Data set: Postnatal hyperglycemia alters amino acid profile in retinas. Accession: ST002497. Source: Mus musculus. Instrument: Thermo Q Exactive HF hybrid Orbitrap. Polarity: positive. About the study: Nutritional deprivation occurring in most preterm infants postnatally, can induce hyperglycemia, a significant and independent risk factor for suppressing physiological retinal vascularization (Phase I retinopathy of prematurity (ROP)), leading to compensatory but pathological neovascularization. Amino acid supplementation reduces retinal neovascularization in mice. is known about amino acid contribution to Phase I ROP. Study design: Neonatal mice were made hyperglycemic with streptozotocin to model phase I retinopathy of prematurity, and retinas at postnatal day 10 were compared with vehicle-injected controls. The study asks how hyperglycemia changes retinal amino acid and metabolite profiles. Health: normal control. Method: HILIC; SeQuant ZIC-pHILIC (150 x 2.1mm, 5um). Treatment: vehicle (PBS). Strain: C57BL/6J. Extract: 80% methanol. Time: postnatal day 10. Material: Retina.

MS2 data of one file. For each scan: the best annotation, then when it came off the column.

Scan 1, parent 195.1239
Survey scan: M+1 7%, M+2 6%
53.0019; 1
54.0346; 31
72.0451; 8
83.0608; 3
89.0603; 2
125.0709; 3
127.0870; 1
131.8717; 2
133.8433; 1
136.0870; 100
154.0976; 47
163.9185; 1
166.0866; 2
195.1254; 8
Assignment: Ion formula C9H15N4O+; adduct and structure open. tR 3.1 min.
Peak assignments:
54.0346 C3H4N+ loss of C6H11N3O
72.0451 C3H6NO+ loss of C6H9N3
136.0870 C7H10N3+ loss of C2H5NO
154.0976 C7H12N3O+ loss of C2H3N
195.1254 C9H15N4O+ precursor

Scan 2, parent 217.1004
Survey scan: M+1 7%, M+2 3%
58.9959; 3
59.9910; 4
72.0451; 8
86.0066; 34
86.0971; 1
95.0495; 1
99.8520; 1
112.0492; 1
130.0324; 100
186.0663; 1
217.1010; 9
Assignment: Ion formula C9H17N2O2S+; adduct and structure open. tR 3.1 min.
Peak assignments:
72.0451 C3H6NO+ loss of C6H11NOS
86.0066 C3H4NS+ loss of C6H13NO2
130.0324 C5H8NOS+ loss of C4H9NO
217.1010 C9H17N2O2S+ precursor

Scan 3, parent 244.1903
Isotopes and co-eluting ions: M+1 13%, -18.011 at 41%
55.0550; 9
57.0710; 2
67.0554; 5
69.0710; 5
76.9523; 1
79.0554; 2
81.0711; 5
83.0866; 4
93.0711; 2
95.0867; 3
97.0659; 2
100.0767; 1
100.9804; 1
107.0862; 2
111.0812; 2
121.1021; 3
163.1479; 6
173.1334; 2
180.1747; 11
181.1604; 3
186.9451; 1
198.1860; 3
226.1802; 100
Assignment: Likely formula C13H25NO3 ([M+H]+, ion C13H26NO3+). Likely class: Fatty Acyls. tR 3.1 min.
Structure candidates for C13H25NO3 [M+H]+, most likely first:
0.21 13-amino-13-oxotridecanoic acid, NC(=O)CCCCCCCCCCCC(=O)O (in silico)
0.79 none of these
Peak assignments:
55.0550 C4H7+ loss of C9H19NO3
67.0554 C5H7+ loss of C8H19NO3
69.0710 C5H9+ loss of C8H17NO3
163.1479 C12H19+ loss of CH7NO3
180.1747 C12H22N+ loss of CH2O2 + H2O
226.1802 C13H24NO2+ loss of H2O

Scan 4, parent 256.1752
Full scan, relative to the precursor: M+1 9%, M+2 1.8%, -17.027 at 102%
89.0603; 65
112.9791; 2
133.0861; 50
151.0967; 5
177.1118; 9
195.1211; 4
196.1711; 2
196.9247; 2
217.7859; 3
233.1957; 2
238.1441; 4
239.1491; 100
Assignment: pentaethylene glycol, OCCOCCOCCOCCOCCO; C10H22O6, [M+NH4]+. No standard was run. Likely class: Organooxygen compounds. tR 3.3 min.
Structure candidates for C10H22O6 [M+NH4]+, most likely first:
0.91 pentaethylene glycol, OCCOCCOCCOCCOCCO
0.09 none of these
Peak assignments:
89.0603 C4H9O2+ (piece *CCOCCO)
133.0861 C6H13O3+ (piece *CCOCCOCCO)
151.0967 C6H15O4+ (piece *OCCOCCOCCO)
177.1118 C8H17O4+ (piece *CCOCCOCCOCCO)
239.1491 C10H23O6+ loss of NH3

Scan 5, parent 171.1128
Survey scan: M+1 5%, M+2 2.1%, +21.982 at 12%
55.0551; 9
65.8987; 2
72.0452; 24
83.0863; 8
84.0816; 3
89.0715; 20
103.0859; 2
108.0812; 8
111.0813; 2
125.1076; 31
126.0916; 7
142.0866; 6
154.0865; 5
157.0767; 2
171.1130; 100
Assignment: Ion formula C8H15N2O2+; adduct and structure open. tR 3.4 min.
Peak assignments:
55.0551 C4H7+ loss of C4H8N2O2
72.0452 C3H6NO+ loss of C5H9NO
83.0863 C6H11+ loss of C2H4N2O2
84.0816 C5H10N+ loss of C3H5NO2
89.0715 C3H9N2O+ loss of C5H6O
103.0859 C4H11N2O+ loss of C4H4O
108.0812 C7H10N+ loss of CH5NO2
111.0813 C7H11O+ loss of CH4N2O
125.1076 C7H13N2+ loss of CH2O2
126.0916 C7H12NO+ loss of CH3NO
142.0866 C7H12NO2+ loss of CH3N
154.0865 C8H12NO2+ loss of NH3
171.1130 C8H15N2O2+ precursor

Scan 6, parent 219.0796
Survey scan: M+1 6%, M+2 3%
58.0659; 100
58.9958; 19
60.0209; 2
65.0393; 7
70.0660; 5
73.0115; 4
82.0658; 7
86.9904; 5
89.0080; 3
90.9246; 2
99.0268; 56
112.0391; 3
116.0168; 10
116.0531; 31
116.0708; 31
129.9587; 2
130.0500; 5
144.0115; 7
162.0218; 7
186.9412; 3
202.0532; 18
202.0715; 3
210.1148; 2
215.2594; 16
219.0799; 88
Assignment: Likely formula C8H14N2O3S ([M+H]+, ion C8H15N2O3S+). Likely class: Carboxylic acids and derivatives. tR 3.5 min.
Structure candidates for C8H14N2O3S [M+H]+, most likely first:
0.18 CC1(C)NC(C(=O)NCC(=O)O)CS1 (in silico)
0.04 CCC1NC(C(=O)NCC(=O)O)CS1 (in silico)
0.78 none of these
Peak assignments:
58.0659 C3H8N+ loss of C5H7NO3S
58.9958 C2H3S+ loss of C6H12N2O3
65.0393 C5H5+ loss of C3H10N2O3S
70.0660 C4H8N+ loss of C4H7NO3S
82.0658 C5H8N+ loss of C3H7NO3S
86.9904 C3H3OS+ loss of C5H12N2O2
99.0268 C5H7S+ loss of C3H8N2O3
116.0168 C4H6NOS+ loss of C4H9NO2
116.0531 C5H10NS+ loss of C3H5NO3
116.0708 C5H10NO2+ loss of C3H5NOS
130.0500 C5H8NO3+ loss of C3H7NS
144.0115 C5H6NO2S+ loss of C3H9NO
162.0218 C5H8NO3S+ loss of C3H7N
202.0532 C8H12NO3S+ loss of NH3
219.0799 C8H15N2O3S+ precursor

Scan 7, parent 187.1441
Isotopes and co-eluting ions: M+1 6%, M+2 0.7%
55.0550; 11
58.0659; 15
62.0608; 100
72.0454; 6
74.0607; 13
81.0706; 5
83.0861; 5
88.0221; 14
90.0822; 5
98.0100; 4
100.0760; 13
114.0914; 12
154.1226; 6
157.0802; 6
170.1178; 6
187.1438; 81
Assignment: Ion formula probably C9H19N2O2+. tR 3.3 min.
Peak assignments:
55.0550 C4H7+ loss of C5H12N2O2
58.0659 C3H8N+ loss of C6H11NO2
62.0608 C2H8NO+ loss of C7H11NO
72.0454 C3H6NO+ loss of C6H13NO
74.0607 C3H8NO+ loss of C6H11NO
81.0706 C6H9+ loss of C3H10N2O2
83.0861 C6H11+ loss of C3H8N2O2
100.0760 C5H10NO+ loss of C4H9NO
114.0914 C6H12NO+ loss of C3H7NO
170.1178 C9H16NO2+ loss of NH3
187.1438 C9H19N2O2+ precursor

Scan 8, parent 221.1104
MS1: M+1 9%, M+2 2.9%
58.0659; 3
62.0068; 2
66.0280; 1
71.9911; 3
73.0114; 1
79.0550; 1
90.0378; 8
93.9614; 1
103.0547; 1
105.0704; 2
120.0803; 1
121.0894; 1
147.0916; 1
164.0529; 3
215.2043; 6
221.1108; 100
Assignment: Xylazine, Cc1cccc(C)c1NC1=NCCCS1; C12H16N2S, [M+H]+. No standard was run. Likely class: Benzene and substituted derivatives. tR 3.6 min.
Structure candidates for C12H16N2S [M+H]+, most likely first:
0.96 Xylazine, Cc1cccc(C)c1NC1=NCCCS1
0.04 none of these
Peak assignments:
58.0659 C3H8N+ loss of C9H9NS
62.0068 CH4NS+ loss of C11H13N
71.9911 C2H2NS+ loss of C10H15N
73.0114 C3H5S+ loss of C9H12N2
79.0550 C6H7+ loss of C6H10N2S
90.0378 C3H8NS+ loss of C9H9N
103.0547 C8H7+ loss of C4H10N2S
105.0704 C8H9+ (piece *c1c(C)cccc1C)
120.0803 C8H10N+ (piece *Nc1c(C)cccc1C)
147.0916 C9H11N2+ loss of C3H6S
164.0529 C9H10NS+ loss of C3H7N
221.1108 C12H17N2S+ precursor

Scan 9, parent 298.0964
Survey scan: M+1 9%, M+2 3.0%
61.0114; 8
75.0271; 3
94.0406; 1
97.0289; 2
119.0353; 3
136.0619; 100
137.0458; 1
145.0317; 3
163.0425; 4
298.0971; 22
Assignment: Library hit: 5'-methylthioadenosine; C11H15N5O3S; [M+H]+; CSCC1OC(n2cnc3c(N)ncnc32)C(O)C1O. No standard was run, so an isomer is possible. Compound class: Nucleosides, nucleotides, and analogues > 5-deoxyribonucleosides. tR 3.8 min.
Peak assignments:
61.0114 C2H5S+
75.0271 C3H7S+
97.0289 C5H5O2+
136.0619 C5H6N5+ protonated adenine
145.0317 C6H9O2S+ loss of C5H7N5O
163.0425 C6H11O3S+ (piece *C1OC(CSC)C(O)C1O)
298.0971 C11H16N5O3S+ precursor

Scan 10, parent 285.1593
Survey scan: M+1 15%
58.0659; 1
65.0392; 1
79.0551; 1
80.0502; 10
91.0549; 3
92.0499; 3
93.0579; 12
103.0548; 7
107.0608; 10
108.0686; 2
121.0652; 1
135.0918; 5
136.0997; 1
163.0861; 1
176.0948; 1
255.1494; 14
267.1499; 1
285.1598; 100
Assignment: [M+H]+, C17H20N2O2, CCN(Cc1ccncc1)C(=O)C(CO)c1ccccc1, tropicamide [level 2] No standard was run, so an isomer is possible. Belongs to Benzene and substituted derivatives. tR 3.0 min.
Peak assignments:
58.0659 C3H8N+
79.0551 C6H7+ (piece *c1ccccc1)
80.0502 C5H6N+ (piece *c1ccncc1)
91.0549 C7H7+ benzyl/tropylium
92.0499 C6H6N+ (piece *Cc1ccncc1)
93.0579 C6H7N+•
103.0548 C8H7+ loss of C9H14N2O2
107.0608 C6H7N2+ loss of C11H14O2
108.0686 C6H8N2+•
121.0652 C8H9O+ (piece *C(CO)c1ccccc1)
135.0918 C8H11N2+ (piece *N(CC)Cc1ccncc1)
163.0861 C9H11N2O+ (piece *C(=O)N(CC)Cc1ccncc1)
255.1494 C16H19N2O+ loss of CH2O
267.1499 C17H19N2O+ loss of H2O
285.1598 C17H21N2O2+ precursor

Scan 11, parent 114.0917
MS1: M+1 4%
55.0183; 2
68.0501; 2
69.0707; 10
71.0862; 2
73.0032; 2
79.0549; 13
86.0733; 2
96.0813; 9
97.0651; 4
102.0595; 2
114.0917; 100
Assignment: Putatively Caprolactam (C6H11NO, [M+H]+): O=C1CCCCCN1 Alternative with the same formula: Cyclohexanone oxime (ON=C1CCCCC1). (Organoheterocyclic compounds / Lactams). tR 3.4 min.
Peak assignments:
68.0501 C4H6N+ loss of C2H6O
69.0707 C5H9+ loss of CH3NO
71.0862 C5H11+ loss of HNCO
79.0549 C6H7+ loss of H2O + NH3
96.0813 C6H10N+ loss of H2O
97.0651 C6H9O+ loss of NH3
114.0917 C6H12NO+ precursor

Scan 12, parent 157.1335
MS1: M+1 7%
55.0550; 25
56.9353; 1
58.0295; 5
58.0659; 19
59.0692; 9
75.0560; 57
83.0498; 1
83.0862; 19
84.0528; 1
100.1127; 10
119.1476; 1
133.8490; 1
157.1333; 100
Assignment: Likely formula C8H16N2O ([M+H]+, ion C8H17N2O+). tR 3.2 min.
Structure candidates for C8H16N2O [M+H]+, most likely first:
0.36 1-cyclohexyl-3-methylurea, CNC(=O)NC1CCCCC1
0.64 none of these
Peak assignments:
55.0550 C4H7+ loss of C4H10N2O
58.0295 C2H4NO+ loss of C6H13N
58.0659 C3H8N+ loss of C5H9NO
75.0560 C2H7N2O+ loss of C6H10
83.0862 C6H11+ loss of C2H6N2O
100.1127 C6H14N+ loss of C2H3NO
157.1333 C8H17N2O+ precursor

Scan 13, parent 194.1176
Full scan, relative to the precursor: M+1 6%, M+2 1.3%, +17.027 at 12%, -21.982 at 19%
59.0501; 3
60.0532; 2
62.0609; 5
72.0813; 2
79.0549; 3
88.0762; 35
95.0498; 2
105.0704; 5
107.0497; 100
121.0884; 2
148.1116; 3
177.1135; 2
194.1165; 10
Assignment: Likely formula C11H15NO2 ([M+H]+, ion C11H16NO2+). tR 3.2 min.
Structure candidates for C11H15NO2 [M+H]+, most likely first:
0.14 2-(morpholin-4-ylmethyl)phenol, Oc1ccccc1CN1CCOCC1
0.86 none of these
Peak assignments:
62.0609 C2H8NO+ loss of C9H8O
88.0762 C4H10NO+ loss of C7H6O
105.0704 C8H9+ loss of C3H7NO2
107.0497 C7H7O+ loss of C4H9NO
194.1165 C11H16NO2+ precursor

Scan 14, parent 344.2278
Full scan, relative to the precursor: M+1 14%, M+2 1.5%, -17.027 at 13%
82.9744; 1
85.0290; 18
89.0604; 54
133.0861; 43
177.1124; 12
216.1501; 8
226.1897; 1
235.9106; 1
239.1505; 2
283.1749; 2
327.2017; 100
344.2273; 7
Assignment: heptaethylene glycol, OCCOCCOCCOCCOCCOCCOCCO; C14H30O8, [M+NH4]+. No standard was run. Likely class: Organooxygen compounds. tR 3.2 min.
Structure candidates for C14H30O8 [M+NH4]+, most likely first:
0.93 heptaethylene glycol, OCCOCCOCCOCCOCCOCCOCCO
0.07 none of these
Peak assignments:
85.0290 C4H5O2+
89.0604 C4H9O2+ (piece *CCOCCO)
133.0861 C6H13O3+ (piece *CCOCCOCCO)
177.1124 C8H17O4+ (piece *CCOCCOCCOCCO)
327.2017 C14H31O8+ loss of NH3
344.2273 C14H34NO8+ precursor

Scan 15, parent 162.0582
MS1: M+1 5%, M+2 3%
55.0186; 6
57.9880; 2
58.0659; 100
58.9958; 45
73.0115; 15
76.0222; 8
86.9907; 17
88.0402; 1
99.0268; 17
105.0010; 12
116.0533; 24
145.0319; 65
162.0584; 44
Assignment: Likely formula C6H11NO2S ([M+H]+, ion C6H12NO2S+). Likely class: Carboxylic acids and derivatives. tR 3.5 min.
Structure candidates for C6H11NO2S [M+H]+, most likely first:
0.36 CC1(C)NC(C(=O)O)CS1
0.16 2-ethyl-1,3-thiazolidine-4-carboxylic acid, CCC1NC(C(=O)O)CS1
0.48 none of these
Peak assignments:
55.0186 C3H3O+ loss of C3H9NOS
58.0659 C3H8N+ loss of C3H4O2S
58.9958 C2H3S+ loss of C4H9NO2
73.0115 C3H5S+ loss of C3H7NO2
76.0222 C2H6NS+ loss of C4H6O2
86.9907 C3H3OS+ loss of C3H9NO
99.0268 C5H7S+ loss of CH5NO2
105.0010 C3H5O2S+ loss of C3H7N
116.0533 C5H10NS+ loss of CH2O2
145.0319 C6H9O2S+ loss of NH3
162.0584 C6H12NO2S+ precursor

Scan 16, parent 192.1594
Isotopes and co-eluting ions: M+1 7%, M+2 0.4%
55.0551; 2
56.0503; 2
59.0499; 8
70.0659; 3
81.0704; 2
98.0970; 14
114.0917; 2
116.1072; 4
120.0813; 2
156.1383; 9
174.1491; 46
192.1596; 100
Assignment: Triisopropanolamine, C9H21NO3, [M+H]+, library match (level 2). SMILES CC(O)CN(CC(C)O)CC(C)O No standard was run, so an isomer is possible. tR 3.4 min.
Peak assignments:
59.0499 C3H7O+ loss of C6H15NO2
81.0704 C6H9+ loss of C3H13NO3
98.0970 C6H12N+ loss of C3H10O3
114.0917 C6H12NO+ loss of C3H10O2
116.1072 C6H14NO+ loss of C3H8O2
156.1383 C9H18NO+ loss of 2 H2O
174.1491 C9H20NO2+ loss of H2O
192.1596 C9H22NO3+ precursor

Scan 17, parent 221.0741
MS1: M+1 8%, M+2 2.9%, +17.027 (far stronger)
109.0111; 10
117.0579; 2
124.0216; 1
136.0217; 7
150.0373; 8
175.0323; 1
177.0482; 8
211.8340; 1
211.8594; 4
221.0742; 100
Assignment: C11H12N2OS, seen as [M+H]+. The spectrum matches 2-(4-Morpholinyl)benzothiazole, c1ccc2sc(N3CCOCC3)nc2c1 (MSI level 2). Class: Organoheterocyclic compounds / Benzothiazoles. tR 3.1 min.
Peak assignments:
109.0111 C6H5S+ loss of C5H8N2O
117.0579 C8H7N+•
124.0216 C6H6NS+ loss of C5H7NO
136.0217 C7H6NS+ (piece *c1nc2ccccc2s1)
150.0373 C8H8NS+ loss of C3H5NO
175.0323 C9H7N2S+ loss of C2H6O
177.0482 C9H9N2S+ loss of C2H4O
221.0742 C11H13N2OS+ precursor

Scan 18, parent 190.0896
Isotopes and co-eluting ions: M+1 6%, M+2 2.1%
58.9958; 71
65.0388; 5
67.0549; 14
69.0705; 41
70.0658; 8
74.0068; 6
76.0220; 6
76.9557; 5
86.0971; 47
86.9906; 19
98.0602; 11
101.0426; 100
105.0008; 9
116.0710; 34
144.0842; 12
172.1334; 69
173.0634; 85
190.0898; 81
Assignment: Likely formula C8H15NO2S ([M+H]+, ion C8H16NO2S+). Likely class: Carboxylic acids and derivatives. tR 3.2 min.
Peak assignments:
58.9958 C2H3S+ loss of C6H13NO2
65.0388 C5H5+ loss of C3H11NO2S
67.0549 C5H7+ loss of C3H9NO2S
69.0705 C5H9+ loss of C3H7NO2S
70.0658 C4H8N+ loss of C4H8O2S
74.0068 C2H4NS+ loss of C6H12O2
76.0220 C2H6NS+ loss of C6H10O2
86.0971 C5H12N+ loss of C3H4O2S
86.9906 C3H3OS+ loss of C5H13NO
98.0602 C5H8NO+ loss of C3H8OS
101.0426 C5H9S+ loss of C3H7NO2
105.0008 C3H5O2S+ loss of C5H11N
116.0710 C5H10NO2+ loss of C3H6S
144.0842 C7H14NS+ loss of CH2O2
173.0634 C8H13O2S+ loss of NH3
190.0898 C8H16NO2S+ precursor

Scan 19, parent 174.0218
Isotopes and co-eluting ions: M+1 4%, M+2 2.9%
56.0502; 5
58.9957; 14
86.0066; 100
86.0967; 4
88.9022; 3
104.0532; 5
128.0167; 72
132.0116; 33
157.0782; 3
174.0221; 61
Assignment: Likely formula C6H7NO3S ([M+H]+, ion C6H8NO3S+). tR 4.0 min.
Structure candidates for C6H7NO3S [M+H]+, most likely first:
0.21 CC(=O)C1=NC(C(=O)O)CS1 (in silico)
0.07 7-oxo-4-thia-1-azabicyclo[3.2.0]heptane-2-carboxylic acid, O=C(O)C1CSC2CC(=O)N21
0.72 none of these
Peak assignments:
56.0502 C3H6N+ loss of C3H2O3S
58.9957 C2H3S+ loss of C4H5NO3
86.0066 C3H4NS+ loss of C3H4O3
128.0167 C5H6NOS+ loss of CH2O2
132.0116 C4H6NO2S+ loss of C2H2O
174.0221 C6H8NO3S+ precursor

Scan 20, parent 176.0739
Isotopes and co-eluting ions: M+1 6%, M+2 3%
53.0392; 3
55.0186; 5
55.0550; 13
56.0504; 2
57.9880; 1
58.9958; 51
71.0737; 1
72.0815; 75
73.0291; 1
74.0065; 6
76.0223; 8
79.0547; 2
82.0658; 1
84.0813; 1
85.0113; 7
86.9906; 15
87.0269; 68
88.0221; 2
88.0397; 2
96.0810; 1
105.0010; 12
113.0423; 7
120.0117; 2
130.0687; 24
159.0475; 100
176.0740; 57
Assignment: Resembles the [M+H]+ spectrum of S-allyl-L-cysteine (C=CCSCC(N)C(=O)O, m/z 162.0583); the precursor differs by +CH2. Likely C7H13NO2S, observed as [M+H]+. The scaffold is a hypothesis. tR 3.3 min.
Peak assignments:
55.0550 C4H7+ loss of C3H7NO2S
56.0504 C3H6N+ loss of C4H8O2S
58.9958 C2H3S+ loss of C5H11NO2
74.0065 C2H4NS+ loss of C5H10O2
79.0547 C6H7+ loss of CH7NO2S
86.9906 C3H3OS+ loss of C4H11NO
87.0269 C4H7S+ loss of C3H7NO2
88.0221 C3H6NS+ loss of C4H8O2
113.0423 C6H9S+ loss of CH5NO2
120.0117 C3H6NO2S+ loss of C4H8
130.0687 C6H12NS+ loss of CH2O2
159.0475 C7H11O2S+ loss of NH3
176.0740 C7H14NO2S+ precursor
